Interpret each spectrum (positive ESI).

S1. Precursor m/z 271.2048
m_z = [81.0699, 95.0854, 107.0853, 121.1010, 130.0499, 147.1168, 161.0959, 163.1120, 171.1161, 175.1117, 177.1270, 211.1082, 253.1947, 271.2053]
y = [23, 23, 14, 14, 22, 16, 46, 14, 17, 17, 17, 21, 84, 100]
assignment = ["C6H9+ (C13H18O lost)", "C7H11+ (C12H16O lost)", "C8H11+ (C11H16O lost)", "C9H13+ (C10H14O lost)", "", "C11H15+ (C8H12O lost)", "C11H13O+ (C8H14 lost)", "C11H15O+ (C8H12 lost)", "C13H15+ (C6H12O lost)", "C12H15O+ (C7H12 lost)", "C12H17O+ (C7H10 lost)", "", "C19H25+ (H2O lost)", "precursor"]
-> The ion is C19H27O+. Class: Steroids and steroid derivatives. (p = 0.98). RT 223 s.

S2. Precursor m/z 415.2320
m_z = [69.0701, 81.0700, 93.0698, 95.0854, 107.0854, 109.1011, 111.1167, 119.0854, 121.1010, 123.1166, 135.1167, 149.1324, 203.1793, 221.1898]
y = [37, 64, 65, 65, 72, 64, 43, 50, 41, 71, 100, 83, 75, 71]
assignment = ["C5H9+", "C6H9+", "C7H9+", "C7H11+", "C8H11+", "C8H13+", "C8H15+", "C9H11+", "C9H13+", "C9H15+", "C10H15+", "C11H17+", "C15H23+", "C15H25O+ (C6H10O7 lost)"]
-> The ion is C21H35O8+. (p = 0.99). RT 223 s.

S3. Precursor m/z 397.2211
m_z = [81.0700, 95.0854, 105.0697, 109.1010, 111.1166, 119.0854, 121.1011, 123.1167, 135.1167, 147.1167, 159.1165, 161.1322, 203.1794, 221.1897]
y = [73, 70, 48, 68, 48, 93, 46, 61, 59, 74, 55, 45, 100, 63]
assignment = ["C6H9+", "C7H11+", "C8H9+", "C8H13+", "C8H15+", "C9H11+", "C9H13+", "C9H15+", "C10H15+", "C11H15+", "C12H15+", "C12H17+", "C15H23+ (C6H10O7 lost)", "C15H25O+ (C6H8O6 lost)"]
-> The ion is C21H33O7+. (p = 1.00). RT 223 s.

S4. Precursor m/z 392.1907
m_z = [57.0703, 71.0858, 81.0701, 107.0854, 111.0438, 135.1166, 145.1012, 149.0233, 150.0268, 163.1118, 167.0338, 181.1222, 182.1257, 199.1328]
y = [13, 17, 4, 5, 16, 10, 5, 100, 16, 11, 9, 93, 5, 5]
assignment = ["C4H9+", "C5H11+", "C6H9+", "C8H11+", "C6H7O2+", "C10H15+", "C11H13+", "C8H5O3+", "", "C11H15O+", "C8H7O4+", "C11H17O2+", "", "C11H19O3+ (C6H11NO6 lost)"]
-> C17H30NO9+; most likely C17H26O9 as [M+NH4]+. No structure assigned. (p = 0.94). RT 226 s.

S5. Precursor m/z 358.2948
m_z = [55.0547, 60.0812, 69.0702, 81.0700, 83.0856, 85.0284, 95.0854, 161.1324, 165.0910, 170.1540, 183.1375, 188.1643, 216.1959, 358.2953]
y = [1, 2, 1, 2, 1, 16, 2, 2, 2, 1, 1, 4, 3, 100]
assignment = ["C4H7+", "C3H10N+", "C5H9+", "C6H9+", "C6H11+", "C4H5O2+", "C7H11+", "C12H17+ (C8H23NO4 lost)", "C10H13O2+ (C10H27NO2 lost)", "C10H20NO+ (C10H20O3 lost)", "C11H19O2+ (C9H21NO2 lost)", "C10H22NO2+ (C10H18O2 lost)", "C12H26NO2+ (C8H14O2 lost)", "precursor"]
-> The ion is C20H40NO4+. Class: Fatty Acyls. (p = 0.95). RT 227 s.

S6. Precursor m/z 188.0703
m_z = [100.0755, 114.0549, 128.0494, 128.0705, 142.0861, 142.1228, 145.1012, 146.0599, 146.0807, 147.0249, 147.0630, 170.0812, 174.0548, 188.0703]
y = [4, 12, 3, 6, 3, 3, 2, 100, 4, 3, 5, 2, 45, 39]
assignment = ["", "", "", "", "", "", "", "C9H8NO+ (C2H2O lost)", "", "", "", "", "C10H8NO2+ (CH2 lost)", "precursor"]
-> The ion is C11H10NO2+. (p = 1.00). RT 227 s.

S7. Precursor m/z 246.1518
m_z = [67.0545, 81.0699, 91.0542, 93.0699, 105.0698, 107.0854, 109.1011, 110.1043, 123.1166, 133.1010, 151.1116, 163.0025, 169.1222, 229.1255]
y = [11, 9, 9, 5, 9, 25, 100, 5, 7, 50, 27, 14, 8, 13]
assignment = ["C5H7+ (C7H17NO2S lost)", "C6H9+ (C6H15NO2S lost)", "C7H7+ (C5H17NO2S lost)", "C7H9+ (C5H15NO2S lost)", "C8H9+ (C4H15NO2S lost)", "C8H11+ (C4H13NO2S lost)", "C8H13+ (C4H11NO2S lost)", "", "C9H15+ (C3H9NO2S lost)", "C10H13+ (C2H11NO2S lost)", "C10H15O+ (C2H9NOS lost)", "", "C10H17O2+ (C2H7NS lost)", "C12H21O2S+ (NH3 lost)"]
-> The ion is C12H24NO2S+. (p = 0.97). RT 229 s.

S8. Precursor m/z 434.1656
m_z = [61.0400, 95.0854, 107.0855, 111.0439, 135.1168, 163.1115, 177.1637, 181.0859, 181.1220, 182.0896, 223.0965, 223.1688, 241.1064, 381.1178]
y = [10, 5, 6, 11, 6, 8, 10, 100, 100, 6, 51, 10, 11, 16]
assignment = ["", "C7H11+", "C8H11+", "C6H7O2+", "C10H15+", "C11H15O+", "C13H21+", "C10H13O3+", "C11H17O2+", "", "C12H15O4+", "C14H23O2+", "C12H17O5+ (C6H11NO6 lost)", "C18H21O9+ (2 H2O + NH3 lost)"]
-> C18H28NO11+; most likely C18H24O11 as [M+NH4]+. No structure assigned. (p = 0.98). RT 230 s.

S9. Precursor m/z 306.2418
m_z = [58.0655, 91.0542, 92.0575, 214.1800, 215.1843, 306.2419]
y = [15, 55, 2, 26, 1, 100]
assignment = ["C3H8N+", "C7H7+", "", "C12H24NO2+ (C7H8 lost)", "", "precursor"]
-> The ion is C19H32NO2+. Class: Benzene and substituted derivatives. (p = 1.00). RT 230 s.

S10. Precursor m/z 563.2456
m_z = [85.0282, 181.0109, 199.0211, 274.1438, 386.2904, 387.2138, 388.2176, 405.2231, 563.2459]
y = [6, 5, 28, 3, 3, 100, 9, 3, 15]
assignment = ["C4H5O2+", "C6H6NaO5+", "C6H8NaO6+", "", "", "C21H32NaO5+ (C6H8O6 lost)", "", "", "precursor"]
-> C27H40NaO11+; most likely C27H40O11 as [M+Na]+. No structure assigned. (p = 0.98). RT 231 s.
Candidates for C27H40O11 [M+Na]+, with the chance of each: Tetrahydroaldosterone-3-glucuronide, CC12CCC(OC3OC(C(=O)O)C(O)C(O)C3O)CC1CCC1C2C2CC3(C(O)O2)C(C(=O)CO)CCC13 17%; CC12CCC(O)CC1CCC1C2C(=O)CC2(C)C1CCC2(O)C(=O)COC1OC(C(=O)O)C(O)C(O)C1O 12%; none of these 71%

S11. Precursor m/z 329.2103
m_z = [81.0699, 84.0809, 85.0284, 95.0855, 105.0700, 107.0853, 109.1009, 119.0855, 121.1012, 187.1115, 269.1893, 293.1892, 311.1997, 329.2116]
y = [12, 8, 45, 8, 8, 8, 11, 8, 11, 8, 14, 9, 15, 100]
assignment = ["C6H9+", "", "C4H5O2+", "C7H11+", "C8H9+", "C8H11+", "C8H13+", "C9H11+", "C9H13+", "C13H15O+ (C8H14O2 lost)", "C19H25O+ (C2H4O2 lost)", "C21H25O+ (2 H2O lost)", "C21H27O2+ (H2O lost)", "precursor"]
-> Level 4: C21H29O3+. RT 231 s.

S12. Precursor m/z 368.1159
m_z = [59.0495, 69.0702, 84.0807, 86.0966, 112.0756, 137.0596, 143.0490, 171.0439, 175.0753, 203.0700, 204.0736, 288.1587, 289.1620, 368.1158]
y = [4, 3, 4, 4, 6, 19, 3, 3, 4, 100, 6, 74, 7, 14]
assignment = ["", "", "", "", "C6H10NO+", "C8H9O2+", "", "", "C11H11O2+ (C6H11NO4S lost)", "C12H11O3+ (C5H11NO3S lost)", "", "C17H22NO3+ (SO3 lost)", "", "precursor"]
-> C17H22NO6S+; most likely C17H21NO6S as [M+H]+. No structure assigned. (p = 0.99). RT 231 s.
Candidates for C17H21NO6S [M+H]+, with the chance of each: COc1cc(C=CC=CC(=O)N2CCCCC2)ccc1OS(=O)(=O)O (in silico) 21%; none of these 79%

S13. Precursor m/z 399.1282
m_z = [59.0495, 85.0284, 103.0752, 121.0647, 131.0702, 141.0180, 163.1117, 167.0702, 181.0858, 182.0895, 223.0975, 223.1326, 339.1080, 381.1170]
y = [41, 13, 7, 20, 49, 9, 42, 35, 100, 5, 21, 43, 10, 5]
assignment = ["C3H7O+", "C4H5O2+", "C5H11O2+", "C8H9O+", "C6H11O3+", "C6H5O4+", "C11H15O+", "C9H11O3+", "C10H13O3+", "", "", "C13H19O3+ (C5H4O7 lost)", "C16H19O8+ (C2H4O2 lost)", "C18H21O9+ (H2O lost)"]
-> C18H23O10+; most likely C18H22O10 as [M+H]+. No structure assigned. (p = 0.73). RT 232 s.

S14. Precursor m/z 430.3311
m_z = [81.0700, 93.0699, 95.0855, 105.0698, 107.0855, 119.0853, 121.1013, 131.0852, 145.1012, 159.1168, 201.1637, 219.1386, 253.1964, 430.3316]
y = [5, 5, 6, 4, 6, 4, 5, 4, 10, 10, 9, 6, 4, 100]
assignment = ["C6H9+", "C7H9+", "C7H11+", "C8H9+", "C8H11+", "C9H11+", "C9H13+", "C10H11+", "C11H13+", "C12H15+", "C15H21+", "", "", "precursor"]
-> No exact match. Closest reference: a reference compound, CC(NC1CCC2C3CC=C4CC(O)CCC4(C)C3CCC12C)C(=O)O ([M+H]+ 362.2690), shifted by +68.0626 (+C5H8). That gives C27H43NO3 ([M+H]+). The formula is firmer than the structure. RT 233 s.

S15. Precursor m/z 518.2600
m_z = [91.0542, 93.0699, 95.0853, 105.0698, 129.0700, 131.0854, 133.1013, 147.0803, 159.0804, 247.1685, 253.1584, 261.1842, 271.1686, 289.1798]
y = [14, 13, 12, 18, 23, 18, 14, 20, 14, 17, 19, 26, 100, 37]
assignment = ["C7H7+", "C7H9+", "C7H11+", "C8H9+", "C10H9+", "C10H11+", "C10H13+", "C10H11O+", "C11H11O+", "C16H23O2+", "C18H21O+", "C17H25O2+", "C18H23O2+", "C18H25O3+"]
-> C24H40NO11+; most likely C24H36O11 as [M+NH4]+. No structure assigned. (p = 0.97). RT 236 s.

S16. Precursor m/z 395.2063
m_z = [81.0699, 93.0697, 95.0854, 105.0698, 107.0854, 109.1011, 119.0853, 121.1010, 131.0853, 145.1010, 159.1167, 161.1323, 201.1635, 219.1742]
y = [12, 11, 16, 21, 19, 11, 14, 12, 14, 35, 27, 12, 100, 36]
assignment = ["C6H9+", "C7H9+", "C7H11+", "C8H9+", "C8H11+", "C8H13+", "C9H11+", "C9H13+", "C10H11+", "C11H13+", "C12H15+", "C12H17+", "C15H21+ (C6H10O7 lost)", "C15H23O+ (C6H8O6 lost)"]
-> Best ion formula, uncertain: C21H31O7+. (p = 0.81). RT 237 s.

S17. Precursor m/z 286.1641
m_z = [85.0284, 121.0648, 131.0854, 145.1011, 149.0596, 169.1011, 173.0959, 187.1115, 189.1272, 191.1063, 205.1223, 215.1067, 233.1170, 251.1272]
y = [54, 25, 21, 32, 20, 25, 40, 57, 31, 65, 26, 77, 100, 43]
assignment = ["C4H5O2+", "C8H9O+ (C6H15NO4 lost)", "C10H11+ (C4H13NO5 lost)", "C11H13+ (C3H11NO5 lost)", "C9H9O2+ (C5H15NO3 lost)", "C13H13+ (CH11NO5 lost)", "C12H13O+ (C2H11NO4 lost)", "C13H15O+ (CH9NO4 lost)", "C13H17O+ (CH7NO4 lost)", "C12H15O2+ (C2H9NO3 lost)", "C13H17O2+ (CH7NO3 lost)", "C14H15O2+ (H9NO3 lost)", "C14H17O3+ (2 H2O + NH3 lost)", "C14H19O4+ (H2O + NH3 lost)"]
-> The ion is C14H24NO5+. (p = 0.96). RT 238 s.

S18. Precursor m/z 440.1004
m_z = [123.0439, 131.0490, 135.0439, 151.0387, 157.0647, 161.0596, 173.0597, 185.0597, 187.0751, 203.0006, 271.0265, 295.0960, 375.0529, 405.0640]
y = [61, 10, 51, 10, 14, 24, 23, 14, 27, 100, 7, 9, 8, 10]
assignment = ["C7H7O2+", "C9H7O+", "C8H7O2+", "C8H7O3+", "C11H9O+", "C10H9O2+", "C11H9O2+", "C12H9O2+", "C12H11O2+", "C7H7O5S+", "C11H11O6S+ (C8H11NO3 lost)", "C18H15O4+ (CH7NO5S lost)", "C18H15O7S+ (CH7NO2 lost)", "C19H17O8S+ (H2O + NH3 lost)"]
-> C19H22NO9S+; most likely C19H18O9S as [M+NH4]+. No structure assigned. Class: Furanoid lignans. (p = 0.99). RT 239 s.
Candidates for C19H18O9S [M+NH4]+, with the chance of each: O=S(=O)(O)Oc1ccc(C2OCC3C(c4ccc5c(c4)OCO5)OCC23)cc1O (in silico) 6%; O=S(=O)(O)Oc1cc(C2OCC3C(c4ccc5c(c4)OCO5)OCC23)ccc1O (in silico) 5%; none of these 89%

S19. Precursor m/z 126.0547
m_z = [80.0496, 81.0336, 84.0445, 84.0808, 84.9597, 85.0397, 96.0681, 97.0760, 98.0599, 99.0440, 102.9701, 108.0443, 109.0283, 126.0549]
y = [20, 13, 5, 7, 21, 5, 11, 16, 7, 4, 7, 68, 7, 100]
assignment = ["C5H6N+ (CH2O2 lost)", "C5H5O+ (CH3NO lost)", "C4H6NO+ (C2H2O lost)", "", "", "", "", "", "C5H8NO+ (CO lost)", "C5H7O2+ (HCN lost)", "", "C6H6NO+ (H2O lost)", "C6H5O2+ (NH3 lost)", "precursor"]
-> The ion is C6H8NO2+. May be an in-source fragment. (p = 1.00). RT 241 s.

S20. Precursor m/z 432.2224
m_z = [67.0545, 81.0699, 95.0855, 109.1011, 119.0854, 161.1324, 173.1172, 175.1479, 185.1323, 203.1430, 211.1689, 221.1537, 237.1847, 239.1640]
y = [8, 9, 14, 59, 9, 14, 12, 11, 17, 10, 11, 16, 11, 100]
assignment = ["C5H7+", "C6H9+", "C7H11+", "C8H13+", "C9H11+", "C12H17+", "C9H17O3+", "C13H19+", "C14H17+", "C14H19O+", "C13H23O2+", "C14H21O2+", "C15H25O2+ (C5H9NO7 lost)", "C14H23O3+ (C6H11NO6 lost)"]
-> The ion is C20H34NO9+. (p = 0.98). RT 242 s.

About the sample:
Sample origin: Homo sapiens
Instrument: Q Exactive
Preparation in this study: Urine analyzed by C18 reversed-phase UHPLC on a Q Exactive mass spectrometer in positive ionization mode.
Sample metadata: material: urine; method: C18 RP-UHPLC positive mode, Q Exactive; clinical group: healthy
Title: SEED Grants - - Urine
